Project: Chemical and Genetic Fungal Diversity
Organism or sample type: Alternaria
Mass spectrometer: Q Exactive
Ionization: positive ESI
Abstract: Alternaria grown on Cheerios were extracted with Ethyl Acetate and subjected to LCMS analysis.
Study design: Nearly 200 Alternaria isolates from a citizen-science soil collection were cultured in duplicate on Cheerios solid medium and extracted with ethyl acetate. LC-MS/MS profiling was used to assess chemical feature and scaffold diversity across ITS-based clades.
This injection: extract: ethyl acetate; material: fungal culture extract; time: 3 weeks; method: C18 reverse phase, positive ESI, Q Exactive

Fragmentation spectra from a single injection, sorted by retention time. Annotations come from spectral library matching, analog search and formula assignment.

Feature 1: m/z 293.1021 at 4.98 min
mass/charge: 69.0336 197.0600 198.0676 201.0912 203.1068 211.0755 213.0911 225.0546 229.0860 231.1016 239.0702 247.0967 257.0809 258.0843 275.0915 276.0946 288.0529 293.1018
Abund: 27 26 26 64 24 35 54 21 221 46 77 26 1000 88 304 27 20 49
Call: [M+H]+ of Altenuene (C15H16O6); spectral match. COc1cc(O)c2c(c1)C1=CC(O)C(O)CC1(C)OC2=O. Class: Organoheterocyclic compounds / Benzopyrans.
Peaks: m/z 293.1018 C15H17O6+ (precursor); m/z 275.0915 C15H15O5+ loss of H2O; m/z 257.0809 C15H13O4+ loss of 2 H2O; m/z 247.0967 C14H15O4+ loss of CH2O2; m/z 239.0702 C15H11O3+ loss of 3 H2O; m/z 231.1016 C14H15O3+ loss of CH2O3; m/z 229.0860 C14H13O3+ loss of CH2O2 + H2O; m/z 225.0546 C14H9O3+ loss of CH8O3; m/z 213.0911 C14H13O2+ loss of CH4O4; m/z 211.0755 C14H11O2+ loss of CH6O4; m/z 203.1068 C13H15O2+ loss of C2H2O4; m/z 201.0912 C13H13O2+ loss of C2H4O4; m/z 197.0600 C13H9O2+ loss of C2H8O4

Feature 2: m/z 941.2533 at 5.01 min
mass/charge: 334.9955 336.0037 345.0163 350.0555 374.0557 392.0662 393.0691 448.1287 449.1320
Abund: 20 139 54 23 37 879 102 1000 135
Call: No annotation.

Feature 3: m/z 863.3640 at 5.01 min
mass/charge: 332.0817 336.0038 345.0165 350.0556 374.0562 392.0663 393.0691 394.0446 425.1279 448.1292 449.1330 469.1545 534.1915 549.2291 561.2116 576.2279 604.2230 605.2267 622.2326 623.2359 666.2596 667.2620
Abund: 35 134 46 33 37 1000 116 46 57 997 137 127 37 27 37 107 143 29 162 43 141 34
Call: Unassigned.

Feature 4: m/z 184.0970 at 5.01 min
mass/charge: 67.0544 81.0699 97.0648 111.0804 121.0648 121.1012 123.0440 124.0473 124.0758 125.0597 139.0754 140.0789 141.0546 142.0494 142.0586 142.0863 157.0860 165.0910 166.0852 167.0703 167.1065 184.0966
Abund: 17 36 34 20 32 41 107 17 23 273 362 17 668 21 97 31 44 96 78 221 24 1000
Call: Composition C9H14NO3+; not identified further.
Peaks: m/z 184.0966 C9H14NO3+ (precursor); m/z 167.0703 C9H11O3+ loss of NH3; m/z 157.0860 C8H13O3+ loss of HCN; m/z 142.0863 C7H12NO2+ loss of C2H2O; m/z 141.0546 C7H9O3+ loss of C2H5N; m/z 139.0754 C8H11O2+ loss of CH3NO; m/z 125.0597 C7H9O2+ loss of C2H5NO; m/z 123.0440 C7H7O2+ loss of C2H7NO; m/z 121.0648 C8H9O+ loss of CH5NO2; m/z 97.0648 C6H9O+ loss of C3H5NO2; m/z 81.0699 C6H9+ loss of C3H5NO3

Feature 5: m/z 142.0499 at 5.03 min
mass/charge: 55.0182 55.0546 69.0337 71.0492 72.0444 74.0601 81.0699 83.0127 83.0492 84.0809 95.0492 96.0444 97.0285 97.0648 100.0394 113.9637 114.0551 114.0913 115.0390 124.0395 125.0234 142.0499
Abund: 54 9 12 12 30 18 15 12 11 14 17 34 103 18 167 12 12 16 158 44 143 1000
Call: Composition C6H8NO3+; not identified further.
Peaks: m/z 142.0499 C6H8NO3+ (precursor); m/z 125.0234 C6H5O3+ loss of NH3; m/z 124.0395 C6H6NO2+ loss of H2O; m/z 115.0390 C5H7O3+ loss of HCN; m/z 114.0551 C5H8NO2+ loss of CO; m/z 100.0394 C4H6NO2+ loss of C2H2O; m/z 97.0285 C5H5O2+ loss of CH3NO; m/z 96.0444 C5H6NO+ loss of CH2O2; m/z 83.0492 C5H7O+ loss of CHNO2; m/z 83.0127 C4H3O2+ loss of C2H5NO; m/z 72.0444 C3H6NO+ loss of C3H2O2; m/z 71.0492 C4H7O+ loss of C2HNO2; m/z 69.0337 C4H5O+ loss of C2H3NO2; m/z 55.0546 C4H7+ loss of C2HNO3; m/z 55.0182 C3H3O+ loss of C3H5NO2

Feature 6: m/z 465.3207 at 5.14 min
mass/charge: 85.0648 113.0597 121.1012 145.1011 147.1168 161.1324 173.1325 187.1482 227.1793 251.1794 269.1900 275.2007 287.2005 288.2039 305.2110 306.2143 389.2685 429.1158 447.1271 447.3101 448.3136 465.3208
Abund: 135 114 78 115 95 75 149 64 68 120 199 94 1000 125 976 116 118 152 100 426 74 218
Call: Composition C27H45O6+; not identified further. Likely class: Steroids and steroid derivatives.
Peaks: m/z 465.3208 C27H45O6+ (precursor); m/z 447.3101 C27H43O5+ loss of H2O; m/z 389.2685 C24H37O4+ loss of C3H8O2; m/z 305.2110 C19H29O3+ loss of C8H16O3; m/z 287.2005 C19H27O2+ loss of C8H18O4; m/z 275.2007 C18H27O2+ loss of C9H18O4; m/z 251.1794 C19H23+; m/z 227.1793 C17H23+; m/z 187.1482 C14H19+; m/z 173.1325 C13H17+; m/z 161.1324 C12H17+; m/z 147.1168 C11H15+; m/z 145.1011 C11H13+; m/z 121.1012 C9H13+; m/z 113.0597 C6H9O2+; m/z 85.0648 C5H9O+

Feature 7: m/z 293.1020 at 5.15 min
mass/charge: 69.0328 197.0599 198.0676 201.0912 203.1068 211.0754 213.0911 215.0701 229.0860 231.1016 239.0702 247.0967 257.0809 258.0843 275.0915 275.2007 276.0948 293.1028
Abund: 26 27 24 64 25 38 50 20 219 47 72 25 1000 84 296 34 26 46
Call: Putatively Altenuene (C15H16O6, [M+H]+): c1c(OC)cc(O)c2c1C1=CC(O)C(O)CC1(C)OC2=O. Compound class: Organoheterocyclic compounds > Benzopyrans.
Peaks: m/z 293.1028 C15H17O6+ (precursor); m/z 275.0915 C15H15O5+ loss of H2O; m/z 257.0809 C15H13O4+ loss of 2 H2O; m/z 247.0967 C14H15O4+ loss of CH2O2; m/z 239.0702 C15H11O3+ loss of 3 H2O; m/z 231.1016 C14H15O3+ loss of CH2O3; m/z 229.0860 C14H13O3+ loss of CH2O2 + H2O; m/z 215.0701 C13H11O3+ loss of C2H6O3; m/z 213.0911 C14H13O2+ loss of CH4O4; m/z 211.0754 C14H11O2+ loss of CH6O4; m/z 203.1068 C13H15O2+ loss of C2H2O4; m/z 201.0912 C13H13O2+ loss of C2H4O4; m/z 197.0599 C13H9O2+ loss of C2H8O4

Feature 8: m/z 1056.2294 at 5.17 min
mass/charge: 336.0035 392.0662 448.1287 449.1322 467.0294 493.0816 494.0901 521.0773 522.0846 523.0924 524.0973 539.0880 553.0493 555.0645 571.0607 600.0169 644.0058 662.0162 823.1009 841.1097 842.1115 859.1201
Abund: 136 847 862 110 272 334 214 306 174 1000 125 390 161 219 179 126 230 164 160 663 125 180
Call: No annotation.

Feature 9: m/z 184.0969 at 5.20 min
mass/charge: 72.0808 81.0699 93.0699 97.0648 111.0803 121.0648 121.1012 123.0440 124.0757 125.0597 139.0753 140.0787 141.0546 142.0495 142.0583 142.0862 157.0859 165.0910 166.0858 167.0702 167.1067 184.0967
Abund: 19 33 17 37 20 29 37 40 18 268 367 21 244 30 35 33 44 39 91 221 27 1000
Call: C9H14NO3+; most likely C9H13NO3 as [M+H]+. No structure assigned.
Possible structures for C9H13NO3 [M+H]+ (probability): 3-Aipta, CC(=O)C1=C(O)C(C(C)C)NC1=O 0.20; other 0.80
Peaks: m/z 184.0967 C9H14NO3+ (precursor); m/z 167.0702 C9H11O3+ loss of NH3; m/z 166.0858 C9H12NO2+ loss of H2O; m/z 157.0859 C8H13O3+ loss of HCN; m/z 142.0862 C7H12NO2+ loss of C2H2O; m/z 142.0495 C6H8NO3+ loss of C3H6; m/z 141.0546 C7H9O3+ loss of C2H5N; m/z 139.0753 C8H11O2+ loss of CH3NO; m/z 125.0597 C7H9O2+ loss of C2H5NO; m/z 124.0757 C7H10NO+ loss of C2H4O2; m/z 123.0440 C7H7O2+ loss of C2H7NO; m/z 121.0648 C8H9O+ loss of CH5NO2; m/z 111.0803 C7H11O+ loss of C2H3NO2; m/z 97.0648 C6H9O+ loss of C3H5NO2; m/z 93.0699 C7H9+ loss of C2H5NO3; m/z 81.0699 C6H9+ loss of C3H5NO3; m/z 72.0808 C4H10N+ loss of C5H4O3

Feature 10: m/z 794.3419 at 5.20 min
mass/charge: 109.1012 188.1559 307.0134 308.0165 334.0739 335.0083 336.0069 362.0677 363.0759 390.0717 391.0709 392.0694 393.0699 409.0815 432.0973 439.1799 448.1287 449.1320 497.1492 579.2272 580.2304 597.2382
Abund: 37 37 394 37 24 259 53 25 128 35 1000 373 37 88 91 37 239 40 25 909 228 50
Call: No confident match or formula.

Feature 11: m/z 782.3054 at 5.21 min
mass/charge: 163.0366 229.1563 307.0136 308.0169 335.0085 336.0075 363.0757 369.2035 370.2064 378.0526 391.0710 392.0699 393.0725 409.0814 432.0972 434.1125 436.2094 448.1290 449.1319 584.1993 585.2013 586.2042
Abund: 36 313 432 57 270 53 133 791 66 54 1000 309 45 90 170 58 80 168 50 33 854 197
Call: Not annotated.

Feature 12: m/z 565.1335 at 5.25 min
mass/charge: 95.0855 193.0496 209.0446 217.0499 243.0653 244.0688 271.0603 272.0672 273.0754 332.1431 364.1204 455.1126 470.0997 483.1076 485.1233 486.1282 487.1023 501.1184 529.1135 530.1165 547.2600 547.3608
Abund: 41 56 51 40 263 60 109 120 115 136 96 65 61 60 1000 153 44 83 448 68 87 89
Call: C29H25O12+; most likely C29H24O12 as [M+H]+. No structure assigned.
Possible structures for C29H24O12 [M+H]+ (probability): COc1cc(O)c(C(=O)O)c(-c2c(C)cc(O)c(O)c2-c2c(O)c(O)cc(C)c2-c2cc(O)cc(O)c2C(=O)O)c1 (in silico) 0.13; other 0.87
Peaks: m/z 529.1135 C29H21O10+ loss of 2 H2O; m/z 501.1184 C28H21O9+ loss of CH2O2 + H2O; m/z 487.1023 C27H19O9+ loss of C2H6O3; m/z 485.1233 C28H21O8+ loss of CH4O4; m/z 483.1076 C28H19O8+ loss of CH6O4; m/z 455.1126 C27H19O7+ loss of C2H6O5; m/z 273.0754 C15H13O5+; m/z 272.0672 C15H12O5+•; m/z 271.0603 C15H11O5+; m/z 243.0653 C14H11O4+; m/z 209.0446 C10H9O5+; m/z 193.0496 C10H9O4+; m/z 95.0855 C7H11+

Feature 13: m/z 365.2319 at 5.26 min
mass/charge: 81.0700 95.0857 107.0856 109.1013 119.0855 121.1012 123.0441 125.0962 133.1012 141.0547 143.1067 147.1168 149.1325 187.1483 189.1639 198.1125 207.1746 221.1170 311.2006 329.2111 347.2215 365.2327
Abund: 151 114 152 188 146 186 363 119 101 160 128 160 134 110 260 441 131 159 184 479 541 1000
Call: C21H33O5+; most likely C21H32O5 as [M+H]+. No structure assigned.
Peaks: m/z 365.2327 C21H33O5+ (precursor); m/z 347.2215 C21H31O4+ loss of H2O; m/z 329.2111 C21H29O3+ loss of 2 H2O; m/z 311.2006 C21H27O2+ loss of 3 H2O; m/z 221.1170 C13H17O3+ loss of C8H16O2; m/z 207.1746 C14H23O+ loss of C7H10O4; m/z 189.1639 C14H21+ loss of C7H12O5; m/z 187.1483 C14H19+ loss of C7H14O5; m/z 149.1325 C11H17+; m/z 147.1168 C11H15+; m/z 143.1067 C8H15O2+; m/z 141.0547 C7H9O3+; m/z 133.1012 C10H13+; m/z 125.0962 C8H13O+; m/z 123.0441 C7H7O2+; m/z 121.1012 C9H13+; m/z 119.0855 C9H11+; m/z 109.1013 C8H13+; m/z 107.0856 C8H11+; m/z 95.0857 C7H11+; m/z 81.0700 C6H9+

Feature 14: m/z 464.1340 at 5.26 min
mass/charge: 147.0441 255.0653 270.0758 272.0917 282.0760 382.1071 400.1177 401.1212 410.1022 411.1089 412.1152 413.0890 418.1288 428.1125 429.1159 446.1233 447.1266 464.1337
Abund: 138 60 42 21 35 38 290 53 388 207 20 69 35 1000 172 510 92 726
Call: Composition C25H22NO8+; not identified further.
Peaks: m/z 464.1337 C25H22NO8+ (precursor); m/z 446.1233 C25H20NO7+ loss of H2O; m/z 428.1125 C25H18NO6+ loss of 2 H2O; m/z 411.1089 C22H19O8+ loss of C3H3N; m/z 410.1022 C25H16NO5+ loss of 3 H2O; m/z 400.1177 C24H18NO5+ loss of CH2O2 + H2O; m/z 270.0758 C15H12NO4+ loss of C10H10O4; m/z 255.0653 C15H11O4+; m/z 147.0441 C9H7O2+

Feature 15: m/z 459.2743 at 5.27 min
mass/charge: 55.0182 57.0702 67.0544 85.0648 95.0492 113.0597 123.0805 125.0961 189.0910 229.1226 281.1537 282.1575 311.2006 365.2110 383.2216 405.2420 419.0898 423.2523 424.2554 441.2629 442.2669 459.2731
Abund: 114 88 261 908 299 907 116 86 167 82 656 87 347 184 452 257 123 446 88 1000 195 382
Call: Composition C27H39O6+; not identified further.
Peaks: m/z 459.2731 C27H39O6+ (precursor); m/z 441.2629 C27H37O5+ loss of H2O; m/z 423.2523 C27H35O4+ loss of 2 H2O; m/z 405.2420 C27H33O3+ loss of 3 H2O; m/z 383.2216 C24H31O4+ loss of C3H8O2; m/z 365.2110 C24H29O3+ loss of C3H10O3; m/z 311.2006 C21H27O2+ loss of C6H12O4; m/z 281.1537 C19H21O2+ loss of C8H18O4; m/z 229.1226 C15H17O2+; m/z 189.0910 C12H13O2+; m/z 125.0961 C8H13O+; m/z 123.0805 C8H11O+; m/z 113.0597 C6H9O2+; m/z 95.0492 C6H7O+; m/z 85.0648 C5H9O+; m/z 67.0544 C5H7+; m/z 57.0702 C4H9+; m/z 55.0182 C3H3O+

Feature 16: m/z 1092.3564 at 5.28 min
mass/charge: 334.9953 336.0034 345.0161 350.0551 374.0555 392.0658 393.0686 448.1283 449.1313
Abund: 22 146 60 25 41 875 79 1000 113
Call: Unassigned.

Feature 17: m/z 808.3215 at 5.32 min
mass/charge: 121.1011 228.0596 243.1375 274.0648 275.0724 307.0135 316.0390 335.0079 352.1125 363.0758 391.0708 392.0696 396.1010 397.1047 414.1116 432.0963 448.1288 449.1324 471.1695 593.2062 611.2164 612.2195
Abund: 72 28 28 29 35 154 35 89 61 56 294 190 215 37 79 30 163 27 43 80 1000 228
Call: Unknown.

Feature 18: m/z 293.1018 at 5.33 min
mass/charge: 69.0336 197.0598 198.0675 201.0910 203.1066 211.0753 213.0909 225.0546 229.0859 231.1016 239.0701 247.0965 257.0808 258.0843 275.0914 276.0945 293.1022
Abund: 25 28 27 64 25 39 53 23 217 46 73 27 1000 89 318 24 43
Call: Neutral formula C15H16O6 ([M+H]+); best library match Altenuene, SMILES COc1cc(O)c2c(c1)C1=CC(O)C(O)CC1(C)OC2=O. Compound class: Organoheterocyclic compounds / Benzopyrans.
Peaks: m/z 293.1022 C15H17O6+ (precursor); m/z 275.0914 C15H15O5+ loss of H2O; m/z 257.0808 C15H13O4+ loss of 2 H2O; m/z 247.0965 C14H15O4+ loss of CH2O2; m/z 239.0701 C15H11O3+ loss of 3 H2O; m/z 231.1016 C14H15O3+ loss of CH2O3; m/z 229.0859 C14H13O3+ loss of CH2O2 + H2O; m/z 225.0546 C14H9O3+ loss of CH8O3; m/z 213.0909 C14H13O2+ loss of CH4O4; m/z 211.0753 C14H11O2+ loss of CH6O4; m/z 203.1066 C13H15O2+ loss of C2H2O4; m/z 201.0910 C13H13O2+ loss of C2H4O4; m/z 197.0598 C13H9O2+ loss of C2H8O4

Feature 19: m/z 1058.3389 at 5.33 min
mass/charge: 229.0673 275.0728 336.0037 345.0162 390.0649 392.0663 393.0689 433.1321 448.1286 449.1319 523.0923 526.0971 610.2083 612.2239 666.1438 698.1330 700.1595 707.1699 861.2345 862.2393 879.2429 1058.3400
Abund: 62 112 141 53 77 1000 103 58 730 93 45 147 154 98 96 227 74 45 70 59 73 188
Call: No annotation.

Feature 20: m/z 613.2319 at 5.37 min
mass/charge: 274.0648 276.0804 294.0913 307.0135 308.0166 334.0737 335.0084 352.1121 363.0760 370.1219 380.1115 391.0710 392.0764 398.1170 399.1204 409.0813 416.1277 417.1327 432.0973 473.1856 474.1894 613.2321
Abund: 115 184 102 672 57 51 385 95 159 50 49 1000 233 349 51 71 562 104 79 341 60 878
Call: No confident match or formula.

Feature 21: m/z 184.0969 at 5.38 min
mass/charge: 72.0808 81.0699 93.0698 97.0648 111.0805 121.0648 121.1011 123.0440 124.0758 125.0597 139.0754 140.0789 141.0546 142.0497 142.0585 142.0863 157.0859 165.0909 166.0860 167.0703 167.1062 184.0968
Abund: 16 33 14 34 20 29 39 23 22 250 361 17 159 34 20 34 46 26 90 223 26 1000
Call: C9H14NO3+; most likely C9H13NO3 as [M+H]+. No structure assigned.
Possible structures for C9H13NO3 [M+H]+ (probability): 3-Aipta, CC(=O)C1=C(O)C(C(C)C)NC1=O 0.15; other 0.85
Peaks: m/z 184.0968 C9H14NO3+ (precursor); m/z 167.0703 C9H11O3+ loss of NH3; m/z 166.0860 C9H12NO2+ loss of H2O; m/z 157.0859 C8H13O3+ loss of HCN; m/z 142.0863 C7H12NO2+ loss of C2H2O; m/z 142.0497 C6H8NO3+ loss of C3H6; m/z 141.0546 C7H9O3+ loss of C2H5N; m/z 139.0754 C8H11O2+ loss of CH3NO; m/z 125.0597 C7H9O2+ loss of C2H5NO; m/z 124.0758 C7H10NO+ loss of C2H4O2; m/z 123.0440 C7H7O2+ loss of C2H7NO; m/z 121.0648 C8H9O+ loss of CH5NO2; m/z 111.0805 C7H11O+ loss of C2H3NO2; m/z 97.0648 C6H9O+ loss of C3H5NO2; m/z 81.0699 C6H9+ loss of C3H5NO3; m/z 72.0808 C4H10N+ loss of C5H4O3

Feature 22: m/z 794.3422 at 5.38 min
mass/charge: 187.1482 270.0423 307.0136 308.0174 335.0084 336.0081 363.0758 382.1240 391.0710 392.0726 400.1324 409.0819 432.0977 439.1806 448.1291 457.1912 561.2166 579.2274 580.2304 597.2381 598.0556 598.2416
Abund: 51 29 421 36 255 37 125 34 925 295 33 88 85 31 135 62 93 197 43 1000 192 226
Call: No annotation.

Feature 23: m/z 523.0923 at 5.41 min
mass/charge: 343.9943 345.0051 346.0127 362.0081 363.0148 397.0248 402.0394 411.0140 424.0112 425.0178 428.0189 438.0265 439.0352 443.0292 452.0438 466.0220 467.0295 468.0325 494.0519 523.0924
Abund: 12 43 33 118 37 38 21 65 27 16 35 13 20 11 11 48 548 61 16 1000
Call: Unassigned.

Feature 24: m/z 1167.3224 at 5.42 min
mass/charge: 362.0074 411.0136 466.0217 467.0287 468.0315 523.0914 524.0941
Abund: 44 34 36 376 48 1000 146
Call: Unassigned.

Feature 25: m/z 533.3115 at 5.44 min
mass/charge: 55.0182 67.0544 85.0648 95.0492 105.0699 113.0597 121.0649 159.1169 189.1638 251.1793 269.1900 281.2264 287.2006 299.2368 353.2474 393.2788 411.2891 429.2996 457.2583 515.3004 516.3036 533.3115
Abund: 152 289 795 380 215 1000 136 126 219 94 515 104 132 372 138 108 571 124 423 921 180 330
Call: C30H45O8+; most likely C30H44O8 as [M+H]+. No structure assigned.
Peaks: m/z 533.3115 C30H45O8+ (precursor); m/z 515.3004 C30H43O7+ loss of H2O; m/z 457.2583 C27H37O6+ loss of C3H8O2; m/z 429.2996 C27H41O4+ loss of C3H4O4; m/z 411.2891 C27H39O3+ loss of C3H6O5; m/z 393.2788 C27H37O2+ loss of C3H8O6; m/z 353.2474 C24H33O2+ loss of C6H12O6; m/z 299.2368 C21H31O+; m/z 287.2006 C19H27O2+; m/z 281.2264 C21H29+; m/z 269.1900 C19H25O+; m/z 251.1793 C19H23+; m/z 189.1638 C14H21+; m/z 159.1169 C12H15+; m/z 121.0649 C8H9O+; m/z 113.0597 C6H9O2+; m/z 105.0699 C8H9+; m/z 95.0492 C6H7O+; m/z 85.0648 C5H9O+; m/z 67.0544 C5H7+; m/z 55.0182 C3H3O+
